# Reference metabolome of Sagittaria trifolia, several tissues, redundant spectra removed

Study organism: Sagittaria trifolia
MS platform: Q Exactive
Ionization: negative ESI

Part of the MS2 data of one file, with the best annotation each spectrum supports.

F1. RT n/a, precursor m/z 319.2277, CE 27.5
(69.0346,3) [C4H5O-] (177.1275,3) (191.1444,2) [C13H19O- (C7H12O2 lost)] (259.2064,24) [C18H27O- (C2H4O2 lost)] (273.2231,6) [C19H29O- (CH2O2 lost)] (275.2380,48) [C19H31O- (CO2 lost)] (276.2413,5) (277.2170,4) [C18H29O2- (C2H2O lost)] (293.2487,16) (319.2274,100) [C20H31O3- (precursor)]
Interpretation: Ion formula C20H31O3-; adduct and structure open. Estimated probability 1.00.

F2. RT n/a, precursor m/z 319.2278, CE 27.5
(191.1444,1) [C13H19O- (C7H12O2 lost)] (271.2068,2) [C19H27O- (CH4O2 lost)] (273.2225,24) [C19H29O- (CH2O2 lost)] (274.2269,2) (319.2277,100) [C20H31O3- (precursor)]
Interpretation: Ion formula C20H31O3-; adduct and structure open. Estimated probability 1.00.

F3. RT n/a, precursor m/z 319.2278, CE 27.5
(59.0136,1) [C2H3O2-] (61.9884,1) (83.0502,1) [C5H7O-] (85.0294,1) [C4H5O2-] (192.9579,1) (260.8738,1) (275.2028,1) [C18H27O2- (C2H4O lost)] (277.1444,2) (301.2169,2) [C20H29O2- (H2O lost)] (319.2277,100) [C20H31O3- (precursor)]
Interpretation: Ion formula C20H31O3-; adduct and structure open. Estimated probability 1.00.

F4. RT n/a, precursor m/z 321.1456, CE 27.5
(59.0137,12) [C2H3O2-] (134.0612,15) [C8H8NO- (C8H13NO4 lost)] (135.0692,19) [C8H9NO-•] (140.0719,30) [C7H10NO2- (C9H11NO3 lost)] (149.0484,9) (162.0563,16) [C9H8NO2- (C7H13NO3 lost)] (164.0718,14) [C9H10NO2- (C7H11NO3 lost)] (303.1350,100) [C16H19N2O4- (H2O lost)] (304.1393,9) (321.1442,11) [C16H21N2O5- (precursor)]
Interpretation: Best ion formula, uncertain: C16H21N2O5-. Estimated probability 0.63.

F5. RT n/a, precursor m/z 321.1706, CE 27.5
(71.0501,11) [C4H7O-] (95.0502,66) [C6H7O-] (97.0660,10) [C6H9O-] (109.0661,15) [C7H9O-] (125.0973,57) [C8H13O- (C10H12O4 lost)] (151.0765,100) [C9H11O2- (C9H14O3 lost)] (185.1183,17) [C10H17O3- (C8H8O2 lost)] (265.1446,37) [C15H21O4- (C3H4O lost)] (303.1599,10) [C18H23O4- (H2O lost)] (321.1713,59) [C18H25O5- (precursor)]
Interpretation: Ion C18H25O5-, likely [M-H]- of C18H26O5; structure open. Estimated probability 0.99.

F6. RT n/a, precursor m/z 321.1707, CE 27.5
(95.0503,61) [C6H7O-] (109.0659,20) [C7H9O-] (125.0973,60) [C8H13O- (C10H12O4 lost)] (149.0610,14) [C9H9O2- (C9H16O3 lost)] (151.0766,100) [C9H11O2- (C9H14O3 lost)] (171.1027,23) [C9H15O3- (C9H10O2 lost)] (185.1185,23) [C10H17O3- (C8H8O2 lost)] (265.1447,32) [C15H21O4- (C3H4O lost)] (303.1602,16) [C18H23O4- (H2O lost)] (321.1706,37) [C18H25O5- (precursor)]
Interpretation: Ion C18H25O5-, likely [M-H]- of C18H26O5; structure open. Estimated probability 0.99.

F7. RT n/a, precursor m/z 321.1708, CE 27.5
(81.0346,11) [C5H5O-] (99.0453,11) [C5H7O2-] (109.0659,12) [C7H9O-] (123.0817,20) [C8H11O- (C10H14O4 lost)] (137.0609,35) [C8H9O2- (C10H16O3 lost)] (149.0610,13) [C9H9O2- (C9H16O3 lost)] (151.0763,18) [C9H11O2- (C9H14O3 lost)] (237.1496,13) [C14H21O3- (C4H4O2 lost)] (303.1602,47) [C18H23O4- (H2O lost)] (321.1704,100) [C18H25O5- (precursor)]
Interpretation: Ion C18H25O5-, likely [M-H]- of C18H26O5; structure open. Estimated probability 0.99.

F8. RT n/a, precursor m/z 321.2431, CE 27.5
(69.0344,1) [C4H5O-] (71.0671,1) (99.0816,2) [C6H11O-] (231.8261,1) (248.9462,1) (275.2377,10) [C19H31O- (CH2O2 lost)] (276.2424,1) (289.1797,1) (321.2430,100) [C20H33O3- (precursor)]
Interpretation: Ion formula C20H33O3-; adduct and structure open. Likely class: Prenol lipids. Estimated probability 0.99.

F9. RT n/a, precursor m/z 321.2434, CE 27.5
(59.0138,79) [C2H3O2-] (321.2434,100) [C20H33O3- (precursor)]
Interpretation: Ion formula C20H33O3-; adduct and structure open. Estimated probability 0.99.

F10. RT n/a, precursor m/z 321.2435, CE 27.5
(59.0138,100) [C2H3O2-] (321.2430,57) [C20H33O3- (precursor)]
Interpretation: Ion formula C20H33O3-; adduct and structure open. Estimated probability 0.99.

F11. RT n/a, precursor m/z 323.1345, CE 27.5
(59.0138,100) [C2H3O2-] (71.0138,18) [C3H3O2-] (89.0244,22) [C3H5O3-] (101.0244,11) [C4H5O3-] (113.0244,6) [C5H5O3-] (119.0349,10) [C4H7O4-] (323.1346,36) [C13H23O9- (precursor)]
Interpretation: Ion C13H23O9-, likely [M-H]- of C13H24O9; structure open. Estimated probability 0.97.

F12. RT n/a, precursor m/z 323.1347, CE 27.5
(59.0138,93) [C2H3O2-] (71.0138,40) [C3H3O2-] (85.0294,8) [C4H5O2-] (89.0245,53) [C3H5O3-] (95.0139,5) [C5H3O2-] (101.0244,30) [C4H5O3-] (113.0244,17) [C5H5O3-] (119.0350,21) [C4H7O4-] (120.9964,6) (323.1347,100) [C13H23O9- (precursor)]
Interpretation: Ion C13H23O9-, likely [M-H]- of C13H24O9; structure open. Estimated probability 0.97.

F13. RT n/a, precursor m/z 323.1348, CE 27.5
(59.0138,100) [C2H3O2-] (61.9884,11) (69.0345,5) [C4H5O-] (101.0608,63) [C5H9O2-] (121.0294,5) [C7H5O2-]
Interpretation: Ion formula C13H23O9-; adduct and structure open. Estimated probability 0.96.

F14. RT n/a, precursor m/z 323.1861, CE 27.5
(107.0502,15) [C7H7O-] (151.0766,50) [C9H11O2- (C9H16O3 lost)] (153.0922,14) [C9H13O2- (C9H14O3 lost)] (171.1026,71) [C9H15O3- (C9H12O2 lost)] (209.1182,30) [C12H17O3- (C6H10O2 lost)] (243.1757,16) [C17H23O- (CH4O4 lost)] (287.1661,19) [C18H23O3- (2 H2O lost)] (305.1759,100) [C18H25O4- (H2O lost)] (305.2124,45) (323.1908,27)
Interpretation: Ion formula C18H27O5-; adduct and structure open. Estimated probability 1.00.

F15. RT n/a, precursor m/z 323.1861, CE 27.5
(71.0504,16) [C4H7O-] (95.0502,21) [C6H7O-] (125.0975,20) [C8H13O- (C10H14O4 lost)] (185.1188,23) [C10H17O3- (C8H10O2 lost)] (209.1183,100) [C12H17O3- (C6H10O2 lost)] (237.1492,33) [C14H21O3- (C4H6O2 lost)] (265.1451,18) [C15H21O4- (C3H6O lost)] (287.1647,19) [C18H23O3- (2 H2O lost)] (305.1757,35) [C18H25O4- (H2O lost)] (323.1862,42) [C18H27O5- (precursor)]
Interpretation: Ion formula C18H27O5-; adduct and structure open. Estimated probability 1.00.

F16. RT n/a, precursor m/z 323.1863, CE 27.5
(59.0136,9) [C2H3O2-] (69.0346,15) [C4H5O-] (97.0295,14) [C5H5O2-] (161.0968,9) [C11H13O- (C7H14O4 lost)] (179.1078,60) [C11H15O2- (C7H12O3 lost)] (197.1183,100) [C11H17O3- (C7H10O2 lost)] (223.0975,71) [C12H15O4- (C6H12O lost)] (241.1081,77) [C12H17O5- (C6H10 lost)] (305.2122,45) (323.1862,27) [C18H27O5- (precursor)]
Interpretation: Ion formula C18H27O5-; adduct and structure open. Estimated probability 0.98.

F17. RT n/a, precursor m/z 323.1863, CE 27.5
(71.0502,14) [C4H7O-] (108.0218,26) [C6H4O2-•] (121.0660,12) [C8H9O-] (199.1340,100) [C11H19O3- (C7H8O2 lost)] (209.1179,10) [C12H17O3- (C6H10O2 lost)] (233.1181,30) [C14H17O3- (C4H10O2 lost)] (251.1289,63) [C14H19O4- (C4H8O lost)] (287.1653,15) [C18H23O3- (2 H2O lost)] (305.1757,55) [C18H25O4- (H2O lost)] (323.1866,15) [C18H27O5- (precursor)]
Interpretation: Ion formula C18H27O5-; adduct and structure open. Estimated probability 1.00.

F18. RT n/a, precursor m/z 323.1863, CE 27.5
(59.0136,9) [C2H3O2-] (69.0346,15) [C4H5O-] (97.0295,14) [C5H5O2-] (161.0968,9) [C11H13O- (C7H14O4 lost)] (179.1078,60) [C11H15O2- (C7H12O3 lost)] (197.1183,100) [C11H17O3- (C7H10O2 lost)] (223.0975,71) [C12H15O4- (C6H12O lost)] (241.1081,77) [C12H17O5- (C6H10 lost)] (305.2122,45) (323.1862,27) [C18H27O5- (precursor)]
Interpretation: Ion formula C18H27O5-; adduct and structure open. Estimated probability 0.98.

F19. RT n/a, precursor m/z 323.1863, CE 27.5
(71.0502,42) [C4H7O-] (95.0502,64) [C6H7O-] (109.0661,48) [C7H9O-] (171.1025,100) [C9H15O3- (C9H12O2 lost)] (209.1182,24) [C12H17O3- (C6H10O2 lost)] (223.1335,24) [C13H19O3- (C5H8O2 lost)] (249.1496,33) [C15H21O3- (C3H6O2 lost)] (261.1870,33) [C17H25O2- (CH2O3 lost)] (305.1757,60) [C18H25O4- (H2O lost)] (323.1858,79) [C18H27O5- (precursor)]
Interpretation: Ion formula C18H27O5-; adduct and structure open. Estimated probability 1.00.

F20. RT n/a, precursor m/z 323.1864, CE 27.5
(121.0658,16) [C8H9O-] (127.0402,16) [C6H7O3- (C12H20O2 lost)] (209.1185,29) [C12H17O3- (C6H10O2 lost)] (227.1285,20) [C12H19O4- (C6H8O lost)] (233.1182,39) [C14H17O3- (C4H10O2 lost)] (249.1499,17) [C15H21O3- (C3H6O2 lost)] (251.1283,30) [C14H19O4- (C4H8O lost)] (287.1646,18) (305.1758,100) [C18H25O4- (H2O lost)] (323.1862,20) [C18H27O5- (precursor)]
Interpretation: Ion formula C18H27O5-; adduct and structure open. Estimated probability 1.00.

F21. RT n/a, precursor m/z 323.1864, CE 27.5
(107.0505,12) [C7H7O-] (125.0972,8) [C8H13O- (C10H14O4 lost)] (153.0922,15) [C9H13O2- (C9H14O3 lost)] (197.1183,13) [C11H17O3- (C7H10O2 lost)] (209.1182,100) [C12H17O3- (C6H10O2 lost)] (287.1650,10) [C18H23O3- (2 H2O lost)] (305.1755,91) [C18H25O4- (H2O lost)] (305.2121,75) (306.1788,8) (323.1860,16) [C18H27O5- (precursor)]
Interpretation: Ion formula C18H27O5-; adduct and structure open. Estimated probability 1.00.

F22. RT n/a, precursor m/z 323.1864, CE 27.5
(71.0502,100) [C4H7O-] (95.0503,28) [C6H7O-] (109.0660,22) [C7H9O-] (110.0375,15) [C6H6O2-•] (151.0764,30) [C9H11O2- (C9H16O3 lost)] (171.1029,43) [C9H15O3- (C9H12O2 lost)] (243.1756,18) [C17H23O- (CH4O4 lost)] (287.1653,68) [C18H23O3- (2 H2O lost)] (305.1759,49) [C18H25O4- (H2O lost)] (323.1854,18) [C18H27O5- (precursor)]
Interpretation: Ion formula C18H27O5-; adduct and structure open. Likely class: Fatty Acyls. Estimated probability 1.00.

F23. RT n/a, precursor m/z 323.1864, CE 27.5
(71.0502,28) [C4H7O-] (95.0503,58) [C6H7O-] (109.0659,27) [C7H9O-] (133.0660,30) [C9H9O- (C9H18O4 lost)] (135.0815,23) [C9H11O- (C9H16O4 lost)] (171.1026,100) [C9H15O3- (C9H12O2 lost)] (223.1335,24) [C13H19O3- (C5H8O2 lost)] (249.1500,19) [C15H21O3- (C3H6O2 lost)] (287.1651,54) [C18H23O3- (2 H2O lost)] (305.1756,55) [C18H25O4- (H2O lost)]
Interpretation: Ion formula C18H27O5-; adduct and structure open. Estimated probability 1.00.

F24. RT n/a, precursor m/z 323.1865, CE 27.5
(59.0138,25) [C2H3O2-] (98.0372,12) (109.0659,83) [C7H9O-] (127.0764,41) [C7H11O2- (C11H16O3 lost)] (165.0923,34) [C10H13O2- (C8H14O3 lost)] (177.0923,26) [C11H13O2- (C7H14O3 lost)] (195.1030,100) [C11H15O3- (C7H12O2 lost)] (287.1656,33) [C18H23O3- (2 H2O lost)] (305.1764,75) [C18H25O4- (H2O lost)] (323.1854,19) [C18H27O5- (precursor)]
Interpretation: Ion formula C18H27O5-; adduct and structure open. Estimated probability 1.00.

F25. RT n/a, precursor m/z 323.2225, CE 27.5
(261.2222,5) [C18H29O- (CH2O3 lost)] (291.1961,7) [C18H27O3- (CH4O lost)] (305.2124,100) [C19H29O3- (H2O lost)] (306.2159,9) (323.2227,56) [C19H31O4- (precursor)]
Interpretation: Ion formula C19H31O4-; adduct and structure open. Estimated probability 1.00.

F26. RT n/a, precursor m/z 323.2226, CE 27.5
(59.0136,2) [C2H3O2-] (96.9601,6) (171.1033,3) [C9H15O3- (C10H16O lost)] (220.1472,4) [C14H20O2-•] (237.1494,20) [C14H21O3- (C5H10O lost)] (238.1528,2) (265.1482,5) (291.1977,4) [C18H27O3- (CH4O lost)] (305.2124,7) [C19H29O3- (H2O lost)] (323.2227,100) [C19H31O4- (precursor)]
Interpretation: Ion formula C19H31O4-; adduct and structure open. Estimated probability 1.00.

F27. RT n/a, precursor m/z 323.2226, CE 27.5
(59.0136,14) [C2H3O2-] (119.0866,32) [C9H11-] (171.1029,61) [C9H15O3- (C10H16O lost)] (197.1186,18) [C11H17O3- (C8H14O lost)] (229.1960,13) [C17H25- (C2H6O4 lost)] (273.1870,36) [C18H25O2- (CH6O2 lost)] (291.1968,70) [C18H27O3- (CH4O lost)] (295.2270,36) (305.2113,33) (323.2226,100) [C19H31O4- (precursor)]
Interpretation: Ion formula C19H31O4-; adduct and structure open. Likely class: Fatty Acyls. Estimated probability 1.00.

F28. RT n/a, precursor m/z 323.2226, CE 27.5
(261.2228,4) [C18H29O- (CH2O3 lost)] (305.2121,100) [C19H29O3- (H2O lost)] (306.2153,8) (323.2224,21) [C19H31O4- (precursor)]
Interpretation: Ion formula C19H31O4-; adduct and structure open. Estimated probability 1.00.

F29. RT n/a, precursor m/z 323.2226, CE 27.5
(107.0866,8) [C8H11-] (139.1128,7) [C9H15O- (C10H16O3 lost)] (167.1079,3) [C10H15O2- (C9H16O2 lost)] (199.1339,4) [C11H19O3- (C8H12O lost)] (247.2054,5) (291.1964,71) [C18H27O3- (CH4O lost)] (292.1999,6) (308.1999,7) (323.2225,100) [C19H31O4- (precursor)]
Interpretation: Ion formula C19H31O4-; adduct and structure open. Estimated probability 1.00.

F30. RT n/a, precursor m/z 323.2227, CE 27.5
(153.0921,7) [C9H13O2- (C10H18O2 lost)] (261.2221,4) [C18H29O- (CH2O3 lost)] (305.2122,100) [C19H29O3- (H2O lost)] (306.2155,9) (323.2224,23) [C19H31O4- (precursor)]
Interpretation: Precursor ion composition C19H31O4-; no structure assigned.

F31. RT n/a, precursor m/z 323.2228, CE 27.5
(71.0503,11) [C4H7O-] (121.1024,22) [C9H13-] (125.0971,16) [C8H13O- (C11H18O3 lost)] (137.0972,16) [C9H13O- (C10H18O3 lost)] (171.1028,29) [C9H15O3- (C10H16O lost)] (185.1185,26) [C10H17O3- (C9H14O lost)] (291.1967,100) [C18H27O3- (CH4O lost)] (292.1997,9) (305.2121,37) [C19H29O3- (H2O lost)] (323.2226,83) [C19H31O4- (precursor)]
Interpretation: Ion formula C19H31O4-; adduct and structure open. Likely class: Fatty Acyls. Estimated probability 1.00.

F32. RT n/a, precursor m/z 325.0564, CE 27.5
(59.0138,19) (87.0087,10) [C3H3O3-] (103.0038,4) (112.9881,13) (117.0346,7) [C8H5O-] (134.0374,71) [C8H6O2-•] (149.0606,8) [C9H9O2- (C5H4O7 lost)] (163.0403,4) (193.0506,100) [C10H9O4- (C4H4O5 lost)] (194.0538,5)
Interpretation: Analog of feruloyl malate (COc1cc(C=CC(=O)OC(CC(=O)O)C(=O)O)ccc1O); mass difference +15.9949, +O. Ion C14H13O9-, neutral C14H14O9. Most simply an extra oxygen (hydroxylated or oxidized form), position undetermined. The formula is firmer than the structure.

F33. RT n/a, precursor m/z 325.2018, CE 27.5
(121.0298,5) [C7H5O2-] (167.1445,5) [C11H19O- (C7H10O4 lost)] (249.1859,36) [C16H25O2- (C2H4O3 lost)] (275.1653,26) [C17H23O3- (CH6O2 lost)] (281.2120,6) [C17H29O3- (CO2 lost)] (293.1760,100) [C17H25O4- (CH4O lost)] (294.1799,7) (307.1920,8) [C18H27O4- (H2O lost)] (325.2023,87) [C18H29O5- (precursor)]
Interpretation: Ion formula C18H29O5-; adduct and structure open. Estimated probability 1.00.

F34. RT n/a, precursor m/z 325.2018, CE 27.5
(84.0214,6) (125.0972,78) [C8H13O-] (137.0972,37) [C9H13O- (C9H16O4 lost)] (155.1081,11) [C9H15O2- (C9H14O3 lost)] (171.1029,6) [C9H15O3- (C9H14O2 lost)] (209.1189,15) [C12H17O3- (C6H12O2 lost)] (289.1797,7) (307.1915,100) [C18H27O4- (H2O lost)] (308.1947,10) (325.2061,16) [C18H29O5- (precursor)]
Interpretation: Ion formula C18H29O5-; adduct and structure open. Likely class: Fatty Acyls. Estimated probability 1.00.

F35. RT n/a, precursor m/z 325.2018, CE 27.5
(71.0502,11) [C4H7O-] (96.9602,9) (125.0973,77) [C8H13O-] (151.0765,9) [C9H11O2- (C9H18O3 lost)] (169.0870,100) [C9H13O3- (C9H16O2 lost)] (171.1028,7) [C9H15O3- (C9H14O2 lost)] (173.1184,38) [C9H17O3- (C9H12O2 lost)] (265.1479,11) (307.1918,7) [C18H27O4- (H2O lost)] (325.2001,9) [C18H29O5- (precursor)]
Interpretation: Ion formula C18H29O5-; adduct and structure open. Likely class: Fatty Acyls. Estimated probability 0.99.

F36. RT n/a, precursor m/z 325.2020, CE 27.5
(111.0816,23) [C7H11O-] (125.0972,23) [C8H13O-] (127.1128,10) [C8H15O- (C10H14O4 lost)] (137.0970,8) [C9H13O- (C9H16O4 lost)] (171.1031,14) [C9H15O3- (C9H14O2 lost)] (201.1132,72) [C10H17O4- (C8H12O lost)] (213.1132,47) [C11H17O4- (C7H12O lost)] (289.1809,19) [C18H25O3- (2 H2O lost)] (307.1913,42) [C18H27O4- (H2O lost)] (325.2018,100) [C18H29O5- (precursor)]
Interpretation: Ion formula C18H29O5-; adduct and structure open. Estimated probability 1.00.

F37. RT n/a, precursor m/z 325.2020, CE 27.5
(125.0973,85) [C8H13O-] (141.0923,48) [C8H13O2- (C10H16O3 lost)] (153.0921,39) [C9H13O2- (C9H16O3 lost)] (171.1028,100) [C9H15O3- (C9H14O2 lost)] (201.1132,50) [C10H17O4- (C8H12O lost)] (227.1291,50) [C12H19O4- (C6H10O lost)] (229.1448,34) [C12H21O4- (C6H8O lost)] (263.2013,23) [C17H27O2- (CH2O3 lost)] (307.1912,31) [C18H27O4- (H2O lost)] (325.2022,44) [C18H29O5- (precursor)]
Interpretation: Ion formula C18H29O5-; adduct and structure open. Estimated probability 1.00.

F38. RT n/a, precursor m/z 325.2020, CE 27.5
(123.0815,12) [C8H11O-] (125.0973,57) [C8H13O-] (137.0973,29) [C9H13O- (C9H16O4 lost)] (153.0924,20) [C9H13O2- (C9H16O3 lost)] (155.1079,11) [C9H15O2- (C9H14O3 lost)] (171.1026,22) [C9H15O3- (C9H14O2 lost)] (209.1183,21) [C12H17O3- (C6H12O2 lost)] (289.1798,10) (307.1915,100) [C18H27O4- (H2O lost)] (325.2035,36) [C18H29O5- (precursor)]
Interpretation: Ion formula C18H29O5-; adduct and structure open. Likely class: Fatty Acyls. Estimated probability 1.00.
